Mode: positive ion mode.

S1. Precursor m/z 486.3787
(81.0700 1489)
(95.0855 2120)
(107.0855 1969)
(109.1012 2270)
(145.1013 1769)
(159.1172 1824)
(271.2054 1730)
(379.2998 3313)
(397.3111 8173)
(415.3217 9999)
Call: Ion C27H52NO6+, likely [M+NH4]+ of C27H48O6; structure open. Likely class: Steroids and steroid derivatives. RT = 3.7 min.
Peak formulas, by exact mass: 81.0700: C6H9+; 95.0855: C7H11+; 107.0855: C8H11+; 109.1012: C8H13+; 145.1013: C11H13+; 159.1172: C12H15+; 397.3111: C27H41O2+ (H11NO4 lost); 415.3217: C27H43O3+ (H9NO3 lost)

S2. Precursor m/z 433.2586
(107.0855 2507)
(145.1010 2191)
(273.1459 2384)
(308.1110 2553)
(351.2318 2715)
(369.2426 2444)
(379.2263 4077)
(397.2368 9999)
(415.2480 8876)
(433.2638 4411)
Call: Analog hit: Dehydrocholic acid | CC(CCC(=O)O)C1CCC2C3C(=O)CC4CC(=O)CCC4(C)C3CC(=O)C12C | [M+H]+ | delta +30.0106 | +CH2O. That gives C25H36O6 ([M+H]+). The link is tentative. RT = 3.7 min.
Peak formulas, by exact mass: 107.0855: C8H11+; 145.1010: C11H13+; 351.2318: C24H31O2+ (CH6O4 lost); 369.2426: C24H33O3+ (CH2O2 + H2O lost); 379.2263: C25H31O3+ (3 H2O lost); 397.2368: C25H33O4+ (2 H2O lost); 415.2480: C25H35O5+ (H2O lost)

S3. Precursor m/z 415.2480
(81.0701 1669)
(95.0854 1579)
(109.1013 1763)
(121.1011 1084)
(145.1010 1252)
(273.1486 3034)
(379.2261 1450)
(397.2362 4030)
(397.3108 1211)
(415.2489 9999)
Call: Ion formula C25H35O5+; adduct and structure open. RT = 3.7 min.
Peak formulas, by exact mass: 81.0701: C6H9+; 95.0854: C7H11+; 109.1013: C8H13+; 121.1011: C9H13+; 145.1010: C11H13+; 273.1486: C17H21O3+ (C8H14O2 lost); 379.2261: C25H31O3+ (2 H2O lost); 397.2362: C25H33O4+ (H2O lost); 415.2489: C25H35O5+ precursor

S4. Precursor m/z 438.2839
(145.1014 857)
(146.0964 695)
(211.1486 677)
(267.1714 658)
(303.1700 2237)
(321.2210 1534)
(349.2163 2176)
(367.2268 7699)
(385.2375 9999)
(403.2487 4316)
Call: Ion C24H40NO6+, likely [M+NH4]+ of C24H36O6; structure open. Likely class: Steroids and steroid derivatives. RT = 3.7 min.
Peak formulas, by exact mass: 145.1014: C11H13+; 211.1486: C16H19+; 321.2210: C23H29O+ (CH11NO5 lost); 349.2163: C24H29O2+ (H11NO4 lost); 367.2268: C24H31O3+ (H9NO3 lost); 385.2375: C24H33O4+ (2 H2O + NH3 lost); 403.2487: C24H35O5+ (H2O + NH3 lost)

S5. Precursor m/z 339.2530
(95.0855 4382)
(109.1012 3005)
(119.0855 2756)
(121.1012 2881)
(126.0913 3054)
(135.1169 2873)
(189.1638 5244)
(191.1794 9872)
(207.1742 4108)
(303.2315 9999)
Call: Ion C20H35O4+, likely [M+H]+ of C20H34O4; structure open. RT = 3.7 min.
Peak formulas, by exact mass: 95.0855: C7H11+; 109.1012: C8H13+; 119.0855: C9H11+; 121.1012: C9H13+; 135.1169: C10H15+; 189.1638: C14H21+ (C6H14O4 lost); 191.1794: C14H23+ (C6H12O4 lost); 207.1742: C14H23O+ (C6H12O3 lost); 303.2315: C20H31O2+ (2 H2O lost)

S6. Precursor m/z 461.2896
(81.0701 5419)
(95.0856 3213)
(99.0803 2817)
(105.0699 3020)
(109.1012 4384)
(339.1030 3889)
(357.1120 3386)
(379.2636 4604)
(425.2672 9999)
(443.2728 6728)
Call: Ion formula C27H41O6+; adduct and structure open. RT = 3.7 min.
Peak formulas, by exact mass: 81.0701: C6H9+; 95.0856: C7H11+; 99.0803: C6H11O+; 105.0699: C8H9+; 109.1012: C8H13+; 379.2636: C26H35O2+ (CH6O4 lost); 425.2672: C27H37O4+ (2 H2O lost)
Chance of each structure for C27H40O6 [M+H]+: Lucidenic acid N, CC(CCC(=O)O)C1CC(=O)C2(C)C3=C(C(=O)CC12C)C1(C)CCC(O)C(C)(C)C1CC3O: 13%; something else: 87%

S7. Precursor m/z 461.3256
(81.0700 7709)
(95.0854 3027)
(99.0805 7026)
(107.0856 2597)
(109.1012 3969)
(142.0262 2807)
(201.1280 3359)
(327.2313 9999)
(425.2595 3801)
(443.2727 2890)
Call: Ion formula C28H45O5+; adduct and structure open. Likely class: Steroids and steroid derivatives. RT = 3.8 min.
Peak formulas, by exact mass: 81.0700: C6H9+; 95.0854: C7H11+; 99.0805: C6H11O+; 107.0856: C8H11+; 109.1012: C8H13+; 142.0262: C6H6O4+•; 201.1280: C14H17O+; 327.2313: C22H31O2+ (C6H14O3 lost)

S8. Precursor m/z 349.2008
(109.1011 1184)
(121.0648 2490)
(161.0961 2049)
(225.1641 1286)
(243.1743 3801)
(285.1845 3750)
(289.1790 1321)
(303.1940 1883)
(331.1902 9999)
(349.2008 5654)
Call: Ion C20H29O5+, likely [M+H]+ of C20H28O5; structure open. RT = 3.9 min.
Peak formulas, by exact mass: 109.1011: C8H13+; 121.0648: C8H9O+; 161.0961: C11H13O+ (C9H16O4 lost); 225.1641: C17H21+ (C3H8O5 lost); 243.1743: C17H23O+ (C3H6O4 lost); 285.1845: C19H25O2+ (CH2O2 + H2O lost); 289.1790: C18H25O3+ (C2H4O2 lost); 331.1902: C20H27O4+ (H2O lost); 349.2008: C20H29O5+ precursor

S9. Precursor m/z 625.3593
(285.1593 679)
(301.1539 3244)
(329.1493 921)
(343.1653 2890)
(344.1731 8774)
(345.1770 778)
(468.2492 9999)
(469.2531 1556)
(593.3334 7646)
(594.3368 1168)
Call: Ion C34H49N4O7+, likely [M+H]+ of C34H48N4O7; structure open. Likely class: Tetrapyrroles and derivatives. RT = 3.9 min.
Peak formulas, by exact mass: 285.1593: C17H21N2O2+; 301.1539: C17H21N2O3+; 329.1493: C18H21N2O4+; 343.1653: C19H23N2O4+; 344.1731: C19H24N2O4+•; 468.2492: C26H34N3O5+ (C8H15NO2 lost); 593.3334: C33H45N4O6+ (CH4O lost)

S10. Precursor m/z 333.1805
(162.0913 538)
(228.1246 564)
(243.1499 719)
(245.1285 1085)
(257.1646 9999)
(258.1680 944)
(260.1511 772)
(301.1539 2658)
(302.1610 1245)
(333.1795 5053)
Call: Ion C18H25N2O4+, likely [M+H]+ of C18H24N2O4; structure open. RT = 3.9 min.
Peak formulas, by exact mass: 162.0913: C10H12NO+ (C8H13NO3 lost); 243.1499: C15H19N2O+ (C3H6O3 lost); 245.1285: C14H17N2O2+ (C4H8O2 lost); 257.1646: C16H21N2O+ (C2H4O3 lost); 301.1539: C17H21N2O3+ (CH4O lost); 333.1795: C18H25N2O4+ precursor

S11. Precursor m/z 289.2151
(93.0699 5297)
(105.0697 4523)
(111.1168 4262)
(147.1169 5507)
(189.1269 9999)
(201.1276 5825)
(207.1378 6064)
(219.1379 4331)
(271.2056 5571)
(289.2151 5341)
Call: Ion formula C19H29O2+; adduct and structure open. RT = 3.9 min.
Peak formulas, by exact mass: 93.0699: C7H9+ (C12H20O2 lost); 105.0697: C8H9+ (C11H20O2 lost); 111.1168: C8H15+ (C11H14O2 lost); 147.1169: C11H15+ (C8H14O2 lost); 189.1269: C13H17O+ (C6H12O lost); 201.1276: C14H17O+ (C5H12O lost); 207.1378: C13H19O2+ (C6H10 lost); 219.1379: C14H19O2+ (C5H10 lost); 271.2056: C19H27O+ (H2O lost); 289.2151: C19H29O2+ precursor

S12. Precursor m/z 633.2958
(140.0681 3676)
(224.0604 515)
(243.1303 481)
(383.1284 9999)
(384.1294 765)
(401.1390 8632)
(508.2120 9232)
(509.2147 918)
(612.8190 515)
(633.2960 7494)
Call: Unassigned. RT = 3.9 min

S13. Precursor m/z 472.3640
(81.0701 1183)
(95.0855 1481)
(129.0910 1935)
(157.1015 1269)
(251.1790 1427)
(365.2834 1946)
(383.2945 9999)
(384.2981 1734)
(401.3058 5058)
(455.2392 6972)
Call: Ion C26H50NO6+, likely [M+NH4]+ of C26H46O6; structure open. Likely class: Steroids and steroid derivatives. RT = 3.9 min.
Peak formulas, by exact mass: 81.0701: C6H9+; 95.0855: C7H11+; 129.0910: C7H13O2+; 157.1015: C12H13+; 251.1790: C19H23+; 383.2945: C26H39O2+ (H11NO4 lost); 401.3058: C26H41O3+ (H9NO3 lost)

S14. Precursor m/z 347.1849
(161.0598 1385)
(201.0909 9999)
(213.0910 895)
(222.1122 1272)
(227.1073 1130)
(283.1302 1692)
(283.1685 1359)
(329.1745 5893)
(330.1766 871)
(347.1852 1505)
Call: Ion formula C20H27O5+; adduct and structure open. Likely class: Prenol lipids. RT = 3.9 min.
Peak formulas, by exact mass: 161.0598: C10H9O2+ (C10H18O3 lost); 201.0909: C13H13O2+ (C7H14O3 lost); 213.0910: C14H13O2+ (C6H14O3 lost); 227.1073: C15H15O2+ (C5H12O3 lost); 283.1685: C19H23O2+ (CH2O2 + H2O lost); 329.1745: C20H25O4+ (H2O lost); 347.1852: C20H27O5+ precursor

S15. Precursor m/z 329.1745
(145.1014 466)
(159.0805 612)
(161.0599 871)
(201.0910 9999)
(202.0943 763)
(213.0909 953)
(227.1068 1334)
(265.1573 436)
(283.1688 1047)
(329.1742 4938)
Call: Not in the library, but it fragments like 1,4a-dimethyl-9-oxo-7-propan-2-yl-3,4,10,10a-tetrahydro-2H-phenanthrene-1-carboxylic acid (CC(C)c1ccc2c(c1)C(=O)CC1C(C)(C(=O)O)CCCC21C) offset by +13.9793 = +O -H2. That gives C20H24O4 ([M+H]+). Most simply CH2 oxidized to a carbonyl, position undetermined. The formula is firmer than the structure. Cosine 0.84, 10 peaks. Co-elutes with S14, which gives this ion as a fragment: possibly formed in the source. RT = 4.0 min.
Peak formulas, by exact mass: 161.0599: C10H9O2+ (C10H16O2 lost); 201.0910: C13H13O2+ (C7H12O2 lost); 213.0909: C14H13O2+ (C6H12O2 lost); 227.1068: C15H15O2+ (C5H10O2 lost); 283.1688: C19H23O2+ (CH2O2 lost); 329.1742: C20H25O4+ precursor

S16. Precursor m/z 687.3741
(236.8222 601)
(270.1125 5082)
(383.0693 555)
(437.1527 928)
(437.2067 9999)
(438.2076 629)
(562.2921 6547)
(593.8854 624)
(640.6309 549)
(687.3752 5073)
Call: No confident match or formula. RT = 4.0 min

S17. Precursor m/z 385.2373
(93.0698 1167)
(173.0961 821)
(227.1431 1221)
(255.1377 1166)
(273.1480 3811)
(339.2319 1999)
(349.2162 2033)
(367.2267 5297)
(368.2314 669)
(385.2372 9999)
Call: Ion formula C24H33O4+; adduct and structure open. Likely class: Steroids and steroid derivatives. RT = 4.0 min.
Peak formulas, by exact mass: 93.0698: C7H9+; 173.0961: C12H13O+; 227.1431: C16H19O+ (C8H14O3 lost); 255.1377: C17H19O2+ (C7H14O2 lost); 273.1480: C17H21O3+ (C7H12O lost); 339.2319: C23H31O2+ (CH2O2 lost); 349.2162: C24H29O2+ (2 H2O lost); 367.2267: C24H31O3+ (H2O lost); 385.2372: C24H33O4+ precursor

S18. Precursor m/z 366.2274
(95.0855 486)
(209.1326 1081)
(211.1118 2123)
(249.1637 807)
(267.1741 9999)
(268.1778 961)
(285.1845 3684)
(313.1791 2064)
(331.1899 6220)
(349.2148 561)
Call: Ion C20H32NO5+, likely [M+NH4]+ of C20H28O5; structure open. Likely class: Prenol lipids. RT = 4.0 min.
Peak formulas, by exact mass: 95.0855: C7H11+; 249.1637: C19H21+ (CH11NO5 lost); 267.1741: C19H23O+ (CH9NO4 lost); 285.1845: C19H25O2+ (CH7NO3 lost); 313.1791: C20H25O3+ (2 H2O + NH3 lost); 331.1899: C20H27O4+ (H2O + NH3 lost)

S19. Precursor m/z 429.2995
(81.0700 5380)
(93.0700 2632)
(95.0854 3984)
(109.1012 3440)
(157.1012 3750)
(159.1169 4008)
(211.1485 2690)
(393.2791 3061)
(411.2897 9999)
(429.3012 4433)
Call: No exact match. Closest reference: Gitoxigenin, CC12CCC(O)CC1CCC1C2CCC2(C)C(C3=CC(=O)OC3)C(O)CC12O ([M+H-H2O]+ 373.2373), shifted by +56.0626 (+C4H8). That gives C27H41O4+. The link is tentative. RT = 4.0 min.
Peak formulas, by exact mass: 81.0700: C6H9+; 93.0700: C7H9+; 95.0854: C7H11+; 109.1012: C8H13+; 157.1012: C12H13+; 159.1169: C12H15+; 211.1485: C16H19+; 393.2791: C27H37O2+ (2 H2O lost); 411.2897: C27H39O3+ (H2O lost); 429.3012: C27H41O4+ precursor

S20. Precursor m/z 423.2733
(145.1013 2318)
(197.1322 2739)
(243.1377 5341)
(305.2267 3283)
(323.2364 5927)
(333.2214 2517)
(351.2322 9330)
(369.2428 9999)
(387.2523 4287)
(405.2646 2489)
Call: Level 3: related to the [M+H]+ ion of 3a-7,12-diketo-cholanic-acid, CC(CCC(=O)O)C1CCC2C3C(=O)CC4CC(O)CCC4(C)C3CC(=O)C12C, with +H2O (+18.0106 Da). Ion formula C24H39O6+. Probably water added: a hydrated form, or a less dehydrated ion of the same compound; the site is not known. The scaffold is a hypothesis. RT = 4.0 min.
Peak formulas, by exact mass: 145.1013: C11H13+; 197.1322: C15H17+; 305.2267: C23H29+ (CH10O6 lost); 323.2364: C23H31O+ (CH8O5 lost); 333.2214: C24H29O+ (H10O5 lost); 351.2322: C24H31O2+ (H8O4 lost); 369.2428: C24H33O3+ (3 H2O lost); 387.2523: C24H35O4+ (2 H2O lost); 405.2646: C24H37O5+ (H2O lost)

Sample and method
Sample origin: Rattus norvegicus
Mass spectrometer: maXis
Method: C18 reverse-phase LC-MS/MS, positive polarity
Material: feces
Study: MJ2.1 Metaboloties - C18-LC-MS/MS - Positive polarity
